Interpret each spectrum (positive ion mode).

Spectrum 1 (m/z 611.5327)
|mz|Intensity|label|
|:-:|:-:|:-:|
|70.0655|29|C4H8N+|
|115.0864|100|C5H11N2O+|
|116.0703|5|C5H10NO2+|
|237.2212|3|C16H29O+|
|333.2887|11|C21H37N2O+|
|351.2993|22|C21H39N2O2+|
|352.2831|13|C21H38NO3+|
|369.3076|10||
Result: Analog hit: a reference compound | CCCCCCCCCCCCCCC(=O)OC(CCCCCCC)CCCCCCC(=O)NC(CCCN)C(=O)O | [M+H]+ | delta +14.0157 | +CH2. Formula C36H70N2O5, [M+H]+. Reads as one more CH2 (methylated form or homolog). The formula is firmer than the structure. Retention time: 19.6 min.

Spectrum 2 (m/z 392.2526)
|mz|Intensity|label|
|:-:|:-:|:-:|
|57.0704|44|C4H9+|
|149.0227|4|C8H5O3+|
|207.1119|14|C11H15N2O2+|
|224.1391|6|C11H18N3O2+|
|308.1954|100|C16H26N3O3+ (C5H8O lost)|
|374.2422|40|C21H32N3O3+ (H2O lost)|
|392.2523|8|precursor|
Result: Tentative composition C21H34N3O4+. Estimated probability 0.75. Retention time: 18.9 min.

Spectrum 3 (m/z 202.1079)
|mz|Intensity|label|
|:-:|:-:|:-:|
|120.0554|6|C6H6N3+ (C4H6N2 lost)|
|161.0816|100|C8H9N4+ (C2H3N lost)|
|179.0921|26||
|202.1076|23|precursor|
Result: Ion formula C10H12N5+; adduct and structure open. Estimated probability 1.00. Retention time: 19.3 min.

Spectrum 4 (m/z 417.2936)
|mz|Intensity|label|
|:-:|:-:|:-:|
|92.9471|5||
|106.0496|43|C3H8NO3+|
|145.0602|100|C5H9N2O3+|
|163.0706|11|C5H11N2O4+|
|237.2197|45||
|266.2477|7|C17H32NO+|
|310.2422|7||
|381.2741|10|C21H37N2O4+ (2 H2O lost)|
Result: Ion C21H41N2O6+, likely [M+H]+ of C21H40N2O6; structure open. Estimated probability 0.94. Retention time: 19.2 min.
Possible structures for C21H40N2O6 [M+H]+ (probability): CCCCCCCCCCCCCC(O)CC(=O)NCC(=O)NC(CO)C(=O)O (in silico) 18% | CC(C)CCCCCCCCCCC(O)CC(=O)NCC(=O)NC(CO)C(=O)O (in silico) 4% | none of these 78%

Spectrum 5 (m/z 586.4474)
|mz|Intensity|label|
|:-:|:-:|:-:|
|81.0701|3||
|83.0858|3||
|124.0057|4|C2H6NO3S+|
|150.0213|11|C4H8NO3S+|
|250.2519|72|C17H32N+|
|332.2239|100|C17H34NO3S+|
Result: Ion formula C33H64NO5S+; adduct and structure open. Estimated probability 0.97. Retention time: 19.4 min.
Possible structures (probability): CC(C)CCCCCCCCCC=CC(O)C(CS(=O)(=O)O)NC(=O)C(O)CCCCCCCCCCCC(C)C as [M+H-H2O]+ (in silico) 17% | CCCCCCC=CCCCCCCCC(=O)NC(CS(=O)(=O)O)C(O)C=CCCCCCCCCCCCC as [M+H]+ 6% | none of these 77%

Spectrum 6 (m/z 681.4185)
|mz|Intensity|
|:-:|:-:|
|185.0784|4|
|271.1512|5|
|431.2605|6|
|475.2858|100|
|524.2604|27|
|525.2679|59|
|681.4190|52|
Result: Unknown. Retention time: 19.0 min.

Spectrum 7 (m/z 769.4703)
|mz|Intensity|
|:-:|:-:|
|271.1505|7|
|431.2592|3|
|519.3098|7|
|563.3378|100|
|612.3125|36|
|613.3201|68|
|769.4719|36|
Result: Unknown. Retention time: 18.8 min.

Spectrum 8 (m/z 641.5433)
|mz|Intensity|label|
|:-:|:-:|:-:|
|70.0655|21|C4H8N+|
|84.0810|20|C5H10N+|
|106.0495|5|C3H8NO3+|
|112.9629|4||
|115.0864|100|C5H11N2O+|
|116.0704|5|C5H10NO2+|
|129.1020|33|C6H13N2O+|
|130.0856|4||
|133.0961|4|C5H13N2O2+|
|145.0603|7|C5H9N2O3+|
|147.1121|14|C6H15N2O2+|
|237.2205|5|C16H29O+|
|266.2477|6|C17H32NO+|
|347.3032|7||
|351.2980|4||
|352.2848|4||
|365.3148|18|C22H41N2O2+|
|366.2974|6||
|369.3053|4||
|383.3272|29|C22H43N2O3+|
|435.9837|4||
|641.5468|5|precursor|
Result: Ion C37H73N2O6+, likely [M+H]+ of C37H72N2O6; structure open. Estimated probability 0.97. Retention time: 19.8 min.
Possible structures for C37H72N2O6 [M+H]+ (probability): CC(C)CCCCCCCCCCCC(CC(=O)NC(CCCN)C(=O)O)OC(=O)CC(O)CCCCCCCCCC(C)C (in silico) 7% | CC(C)CCCCCCCCCCCC(O)CC(=O)NC(CCCN)C(=O)OC(CCCCCCCCCC(C)C)CC(=O)O (in silico) 3% | none of these 90%

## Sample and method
Organism or sample type: Leeuwenhoekiella aequorea
Mass spectrometer: Q Exactive Plus
Preparation in this study: Bacterial metabolite extracts analysed on a Q Exactive Plus LC-MS/MS.
Study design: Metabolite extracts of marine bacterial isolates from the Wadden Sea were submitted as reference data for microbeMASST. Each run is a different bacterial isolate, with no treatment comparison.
Setting: Wadden Sea isolate
Material: bacterial metabolite extract
Dataset: microbeMASST submission MPI Bremen
MassIVE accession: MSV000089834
